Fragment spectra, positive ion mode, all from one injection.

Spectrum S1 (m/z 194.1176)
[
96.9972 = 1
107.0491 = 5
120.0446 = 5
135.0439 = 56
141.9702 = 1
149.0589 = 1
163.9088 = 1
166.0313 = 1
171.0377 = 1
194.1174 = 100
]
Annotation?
The ion is C11H16NO2+. Elutes at 536 s.
Assigned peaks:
107.0491 C7H7O+
120.0446 C7H6NO+
135.0439 C8H7O2+
194.1174 C11H16NO2+ (precursor)

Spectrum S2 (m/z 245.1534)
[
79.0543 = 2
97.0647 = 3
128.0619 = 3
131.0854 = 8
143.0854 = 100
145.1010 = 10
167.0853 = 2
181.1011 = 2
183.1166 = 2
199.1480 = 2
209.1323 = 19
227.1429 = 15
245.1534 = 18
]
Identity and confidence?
The ion is C16H21O2+. Elutes at 323 s.
Assigned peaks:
131.0854 C10H11+
143.0854 C11H11+
145.1010 C11H13+
209.1323 C16H17+
227.1429 C16H19O+
245.1534 C16H21O2+ (precursor)

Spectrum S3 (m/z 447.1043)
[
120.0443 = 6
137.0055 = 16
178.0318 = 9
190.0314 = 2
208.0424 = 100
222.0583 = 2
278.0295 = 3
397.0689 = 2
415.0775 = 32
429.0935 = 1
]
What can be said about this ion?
Ion C21H23N2O5S2+, likely [M+H]+ of C21H22N2O5S2; structure open. Elutes at 305 s.
Assigned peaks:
120.0443 C7H6NO+
137.0055 C7H5OS+
178.0318 C9H8NOS+
208.0424 C10H10NO2S+
415.0775 C20H19N2O4S2+

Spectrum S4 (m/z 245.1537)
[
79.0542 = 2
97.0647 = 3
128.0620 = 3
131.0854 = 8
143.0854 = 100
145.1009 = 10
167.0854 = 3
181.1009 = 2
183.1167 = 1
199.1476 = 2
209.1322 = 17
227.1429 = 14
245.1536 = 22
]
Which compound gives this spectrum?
The ion is C16H21O2+. Elutes at 329 s.
Assigned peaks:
131.0854 C10H11+
143.0854 C11H11+
145.1009 C11H13+
209.1322 C16H17+
227.1429 C16H19O+
245.1536 C16H21O2+ (precursor)

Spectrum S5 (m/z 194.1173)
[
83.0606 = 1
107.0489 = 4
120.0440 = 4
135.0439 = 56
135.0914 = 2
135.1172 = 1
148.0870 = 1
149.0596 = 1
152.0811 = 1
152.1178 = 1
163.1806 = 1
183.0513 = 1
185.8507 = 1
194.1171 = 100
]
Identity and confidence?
The ion is C11H16NO2+. Elutes at 316 s.
Assigned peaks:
107.0489 C7H7O+
120.0440 C7H6NO+
135.0439 C8H7O2+
194.1171 C11H16NO2+ (precursor)

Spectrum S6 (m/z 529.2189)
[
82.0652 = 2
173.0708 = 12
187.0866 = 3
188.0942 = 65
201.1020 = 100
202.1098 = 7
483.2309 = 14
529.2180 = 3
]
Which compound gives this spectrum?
Unknown. Elutes at 339 s.

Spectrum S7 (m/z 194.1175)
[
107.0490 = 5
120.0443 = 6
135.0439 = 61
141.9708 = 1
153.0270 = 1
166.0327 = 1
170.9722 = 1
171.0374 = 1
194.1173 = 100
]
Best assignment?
The ion is C11H16NO2+. Elutes at 531 s.
Assigned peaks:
107.0490 C7H7O+
120.0443 C7H6NO+
135.0439 C8H7O2+
194.1173 C11H16NO2+ (precursor)

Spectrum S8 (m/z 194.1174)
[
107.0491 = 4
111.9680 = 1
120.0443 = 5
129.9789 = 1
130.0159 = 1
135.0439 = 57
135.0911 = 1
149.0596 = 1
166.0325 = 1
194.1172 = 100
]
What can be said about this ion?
The ion is C11H16NO2+. Elutes at 295 s.
Assigned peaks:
107.0491 C7H7O+
120.0443 C7H6NO+
135.0439 C8H7O2+
194.1172 C11H16NO2+ (precursor)

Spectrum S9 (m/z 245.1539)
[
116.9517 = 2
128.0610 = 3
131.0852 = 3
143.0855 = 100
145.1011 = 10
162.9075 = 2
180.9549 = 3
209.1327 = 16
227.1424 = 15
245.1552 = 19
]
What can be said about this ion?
The ion is C16H21O2+. Elutes at 338 s.
Assigned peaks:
143.0855 C11H11+
145.1011 C11H13+
209.1327 C16H17+
227.1424 C16H19O+
245.1552 C16H21O2+ (precursor)

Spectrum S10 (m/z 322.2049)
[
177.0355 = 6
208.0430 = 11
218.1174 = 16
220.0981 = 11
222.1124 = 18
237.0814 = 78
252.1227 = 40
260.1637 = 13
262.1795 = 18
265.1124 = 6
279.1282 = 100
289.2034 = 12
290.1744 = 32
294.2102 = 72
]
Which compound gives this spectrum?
Unassigned. Elutes at 308 s.

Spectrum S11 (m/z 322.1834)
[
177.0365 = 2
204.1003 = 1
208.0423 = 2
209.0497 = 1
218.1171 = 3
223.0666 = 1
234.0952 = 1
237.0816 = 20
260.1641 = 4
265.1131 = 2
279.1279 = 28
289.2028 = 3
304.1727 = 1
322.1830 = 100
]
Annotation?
Tentative composition C18H28NO2S+. Elutes at 293 s.
Assigned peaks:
177.0365 C10H9OS+
208.0423 C10H10NO2S+
218.1171 C13H16NO2+
237.0816 C12H15NO2S+•
260.1641 C16H22NO2+
279.1279 C15H21NO2S+•
289.2028 C18H27NO2+•
322.1830 C18H28NO2S+ (precursor)

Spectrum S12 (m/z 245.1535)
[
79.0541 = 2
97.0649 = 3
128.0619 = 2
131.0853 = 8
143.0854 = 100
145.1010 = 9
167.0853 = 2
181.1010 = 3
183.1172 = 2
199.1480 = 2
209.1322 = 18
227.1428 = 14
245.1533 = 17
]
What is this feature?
The ion is C16H21O2+. Elutes at 292 s.
Assigned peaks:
131.0853 C10H11+
143.0854 C11H11+
145.1010 C11H13+
209.1322 C16H17+
227.1428 C16H19O+
245.1533 C16H21O2+ (precursor)

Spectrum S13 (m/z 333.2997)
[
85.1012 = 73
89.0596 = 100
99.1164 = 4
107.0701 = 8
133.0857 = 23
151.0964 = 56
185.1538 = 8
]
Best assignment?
The ion is C19H41O4+. Likely class: Organooxygen compounds. Elutes at 326 s.
Assigned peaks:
85.1012 C6H13+
107.0701 C4H11O3+
151.0964 C6H15O4+

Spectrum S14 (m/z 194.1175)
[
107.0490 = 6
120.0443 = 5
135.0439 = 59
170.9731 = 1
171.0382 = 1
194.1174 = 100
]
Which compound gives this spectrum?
The ion is C11H16NO2+. Elutes at 510 s.
Assigned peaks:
107.0490 C7H7O+
120.0443 C7H6NO+
135.0439 C8H7O2+
194.1174 C11H16NO2+ (precursor)

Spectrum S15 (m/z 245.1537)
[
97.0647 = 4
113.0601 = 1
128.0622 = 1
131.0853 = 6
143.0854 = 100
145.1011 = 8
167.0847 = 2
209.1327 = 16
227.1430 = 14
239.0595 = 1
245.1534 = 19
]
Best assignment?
The ion is C16H21O2+. Elutes at 306 s.
Assigned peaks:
131.0853 C10H11+
143.0854 C11H11+
145.1011 C11H13+
209.1327 C16H17+
227.1430 C16H19O+
245.1534 C16H21O2+ (precursor)

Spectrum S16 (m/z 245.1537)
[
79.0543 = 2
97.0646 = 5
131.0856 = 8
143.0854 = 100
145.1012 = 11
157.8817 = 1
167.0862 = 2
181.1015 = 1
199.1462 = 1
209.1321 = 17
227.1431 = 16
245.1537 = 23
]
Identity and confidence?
The ion is C16H21O2+. Elutes at 312 s.
Assigned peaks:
97.0646 C6H9O+
131.0856 C10H11+
143.0854 C11H11+
145.1012 C11H13+
209.1321 C16H17+
227.1431 C16H19O+
245.1537 C16H21O2+ (precursor)

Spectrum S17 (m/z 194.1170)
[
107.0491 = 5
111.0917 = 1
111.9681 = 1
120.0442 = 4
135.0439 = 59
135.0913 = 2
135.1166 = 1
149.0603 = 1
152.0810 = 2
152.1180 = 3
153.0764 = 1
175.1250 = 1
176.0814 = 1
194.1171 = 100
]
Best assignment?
The ion is C11H16NO2+. Elutes at 325 s.
Assigned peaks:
107.0491 C7H7O+
120.0442 C7H6NO+
135.0439 C8H7O2+
194.1171 C11H16NO2+ (precursor)

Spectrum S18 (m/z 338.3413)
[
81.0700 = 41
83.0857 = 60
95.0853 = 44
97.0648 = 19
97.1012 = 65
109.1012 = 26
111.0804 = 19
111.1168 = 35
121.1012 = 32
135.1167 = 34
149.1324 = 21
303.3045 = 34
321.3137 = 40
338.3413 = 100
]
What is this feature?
The ion is C22H44NO+. Likely class: Fatty Acyls. Elutes at 347 s.
Assigned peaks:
81.0700 C6H9+
83.0857 C6H11+
95.0853 C7H11+
97.0648 C6H9O+
97.1012 C7H13+
109.1012 C8H13+
111.0804 C7H11O+
111.1168 C8H15+
121.1012 C9H13+
135.1167 C10H15+
149.1324 C11H17+
303.3045 C22H39+
321.3137 C22H41O+
338.3413 C22H44NO+ (precursor)

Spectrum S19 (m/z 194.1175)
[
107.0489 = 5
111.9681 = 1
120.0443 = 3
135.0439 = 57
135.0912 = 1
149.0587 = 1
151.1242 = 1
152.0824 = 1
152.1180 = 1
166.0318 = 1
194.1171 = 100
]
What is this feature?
The ion is C11H16NO2+. Elutes at 311 s.
Assigned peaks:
107.0489 C7H7O+
120.0443 C7H6NO+
135.0439 C8H7O2+
194.1171 C11H16NO2+ (precursor)

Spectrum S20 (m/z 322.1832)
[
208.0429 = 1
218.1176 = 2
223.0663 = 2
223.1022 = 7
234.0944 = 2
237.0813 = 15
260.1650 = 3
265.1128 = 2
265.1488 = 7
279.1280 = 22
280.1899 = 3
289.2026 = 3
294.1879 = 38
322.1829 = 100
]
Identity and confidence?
Formula only (level 4): ion C18H28NO2S+; adduct uncertain. Elutes at 298 s.
Assigned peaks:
218.1176 C13H16NO2+
223.1022 C12H17NOS+•
234.0944 C13H16NOS+
237.0813 C12H15NO2S+•
260.1650 C16H22NO2+
265.1488 C15H23NOS+•
279.1280 C15H21NO2S+•
294.1879 C17H28NOS+
322.1829 C18H28NO2S+ (precursor)

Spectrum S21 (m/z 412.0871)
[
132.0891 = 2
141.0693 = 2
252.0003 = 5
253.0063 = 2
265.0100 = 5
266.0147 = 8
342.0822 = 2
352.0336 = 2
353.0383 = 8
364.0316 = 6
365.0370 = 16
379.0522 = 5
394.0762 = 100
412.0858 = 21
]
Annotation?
Best formula C18H16ClF2N3O4 as [M+H]+; not identified further. Elutes at 325 s.
Assigned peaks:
266.0147 C8H7ClF2N3O3+
353.0383 C17H12ClF2O4+
394.0762 C18H15ClF2N3O3+
412.0858 C18H17ClF2N3O4+ (precursor)

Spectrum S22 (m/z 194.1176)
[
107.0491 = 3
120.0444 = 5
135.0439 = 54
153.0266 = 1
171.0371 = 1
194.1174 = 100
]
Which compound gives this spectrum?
The ion is C11H16NO2+. Elutes at 526 s.
Assigned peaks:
107.0491 C7H7O+
120.0444 C7H6NO+
135.0439 C8H7O2+
194.1174 C11H16NO2+ (precursor)

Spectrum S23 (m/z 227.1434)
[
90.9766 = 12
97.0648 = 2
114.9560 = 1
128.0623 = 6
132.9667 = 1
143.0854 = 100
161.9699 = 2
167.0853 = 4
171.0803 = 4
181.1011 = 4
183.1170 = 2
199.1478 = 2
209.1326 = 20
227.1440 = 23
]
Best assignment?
The ion is C16H19O+. Elutes at 318 s.
Assigned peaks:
143.0854 C11H11+
167.0853 C13H11+
209.1326 C16H17+
227.1440 C16H19O+ (precursor)

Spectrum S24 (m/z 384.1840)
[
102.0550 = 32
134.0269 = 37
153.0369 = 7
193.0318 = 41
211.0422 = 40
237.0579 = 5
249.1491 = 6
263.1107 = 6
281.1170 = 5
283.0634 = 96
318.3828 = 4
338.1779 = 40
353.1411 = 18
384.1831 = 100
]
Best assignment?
Tentative composition C19H30NO5S+. Elutes at 462 s.
Assigned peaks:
102.0550 C4H8NO2+
134.0269 C4H8NO2S+
153.0369 C8H9OS+
193.0318 C10H9O2S+
211.0422 C10H11O3S+
237.0579 C12H13O3S+
249.1491 C15H21O3+
263.1107 C15H19O2S+
283.0634 C13H15O5S+
338.1779 C18H28NO3S+
353.1411 C18H25O5S+
384.1831 C19H30NO5S+ (precursor)

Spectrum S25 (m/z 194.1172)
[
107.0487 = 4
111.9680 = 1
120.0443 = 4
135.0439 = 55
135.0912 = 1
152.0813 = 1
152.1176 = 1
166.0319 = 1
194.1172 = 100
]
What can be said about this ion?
The ion is C11H16NO2+. Elutes at 301 s.
Assigned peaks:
107.0487 C7H7O+
120.0443 C7H6NO+
135.0439 C8H7O2+
194.1172 C11H16NO2+ (precursor)

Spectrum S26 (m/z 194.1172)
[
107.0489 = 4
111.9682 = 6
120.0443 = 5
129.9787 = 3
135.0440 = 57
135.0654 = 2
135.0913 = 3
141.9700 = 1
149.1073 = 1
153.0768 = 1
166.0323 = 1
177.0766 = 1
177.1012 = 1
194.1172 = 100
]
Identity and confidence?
The ion is C11H16NO2+. Elutes at 467 s.
Possible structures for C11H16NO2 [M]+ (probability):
(4-carboxyphenyl)methyl-trimethylazanium, C[N+](C)(C)Cc1ccc(C(=O)O)cc1: 0.37
other: 0.63
Assigned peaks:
107.0489 C7H7O+
120.0443 C7H6NO+
135.0440 C8H7O2+
194.1172 C11H16NO2+ (precursor)

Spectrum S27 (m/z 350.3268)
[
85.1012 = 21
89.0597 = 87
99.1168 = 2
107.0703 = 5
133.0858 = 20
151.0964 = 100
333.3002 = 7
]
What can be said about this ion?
Ion C19H44NO4+, likely [M+NH4]+ of C19H40O4; structure open. Likely class: Organooxygen compounds. Elutes at 332 s.
Possible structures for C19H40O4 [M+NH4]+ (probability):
2-[2-(2-tridecoxyethoxy)ethoxy]ethanol, CCCCCCCCCCCCCOCCOCCOCCO: 0.50
2-[2-(2-tridecan-2-yloxyethoxy)ethoxy]ethanol, CCCCCCCCCCCC(C)OCCOCCOCCO: 0.09
other: 0.41
Assigned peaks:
85.1012 C6H13+
107.0703 C4H11O3+
151.0964 C6H15O4+
333.3002 C19H41O4+

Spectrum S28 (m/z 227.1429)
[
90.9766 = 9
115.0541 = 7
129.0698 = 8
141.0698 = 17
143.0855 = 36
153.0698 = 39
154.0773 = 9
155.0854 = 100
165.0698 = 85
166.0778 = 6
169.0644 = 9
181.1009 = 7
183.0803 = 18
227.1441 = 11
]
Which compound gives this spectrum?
The ion is C16H19O+. Elutes at 324 s.
Assigned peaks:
115.0541 C9H7+
129.0698 C10H9+
141.0698 C11H9+
143.0855 C11H11+
153.0698 C12H9+
155.0854 C12H11+
165.0698 C13H9+
169.0644 C12H9O+
181.1009 C14H13+
183.0803 C13H11O+
227.1441 C16H19O+ (precursor)

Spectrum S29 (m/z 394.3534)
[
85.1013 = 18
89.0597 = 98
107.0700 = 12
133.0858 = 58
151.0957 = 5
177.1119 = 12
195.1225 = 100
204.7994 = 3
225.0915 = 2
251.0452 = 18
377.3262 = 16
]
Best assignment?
Ion C21H48NO5+, likely [M+NH4]+ of C21H44O5; structure open. Likely class: Organooxygen compounds. Elutes at 332 s.
Possible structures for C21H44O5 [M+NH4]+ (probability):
2-[2-[2-(2-tridecoxyethoxy)ethoxy]ethoxy]ethanol, CCCCCCCCCCCCCOCCOCCOCCOCCO: 0.13
2-[2-[2-(2-tridecan-7-yloxyethoxy)ethoxy]ethoxy]ethanol, CCCCCCC(CCCCCC)OCCOCCOCCOCCO: 0.06
CCCCCCCCCCCC(C)OCCOCCOCCOCCO (in silico): 0.04
other: 0.77
Assigned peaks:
85.1013 C6H13+
107.0700 C4H11O3+
151.0957 C6H15O4+
195.1225 C8H19O5+
377.3262 C21H45O5+

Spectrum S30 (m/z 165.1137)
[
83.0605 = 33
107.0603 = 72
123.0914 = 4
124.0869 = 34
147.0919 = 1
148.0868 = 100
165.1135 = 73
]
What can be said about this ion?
The ion is C8H13N4+. Elutes at 465 s.
Assigned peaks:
83.0605 C4H7N2+
107.0603 C6H7N2+
124.0869 C6H10N3+
148.0868 C8H10N3+
165.1135 C8H13N4+ (precursor)

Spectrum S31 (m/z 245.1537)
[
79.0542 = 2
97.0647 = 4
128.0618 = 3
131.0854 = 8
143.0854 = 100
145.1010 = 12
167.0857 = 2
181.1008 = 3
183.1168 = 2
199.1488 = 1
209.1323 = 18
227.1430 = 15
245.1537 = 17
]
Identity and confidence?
The ion is C16H21O2+. Elutes at 317 s.
Assigned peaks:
131.0854 C10H11+
143.0854 C11H11+
145.1010 C11H13+
209.1323 C16H17+
227.1430 C16H19O+
245.1537 C16H21O2+ (precursor)

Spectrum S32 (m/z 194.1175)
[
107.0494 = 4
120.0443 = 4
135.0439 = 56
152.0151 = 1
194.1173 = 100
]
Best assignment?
The ion is C11H16NO2+. Elutes at 521 s.
Assigned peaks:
107.0494 C7H7O+
120.0443 C7H6NO+
135.0439 C8H7O2+
194.1173 C11H16NO2+ (precursor)

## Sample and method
Source: Pseudomonas
Instrument: Q Exactive
Fraction: 6
Dataset: Fractions Pseudomonas
Keywords: Bioactivity guided fractionation
MassIVE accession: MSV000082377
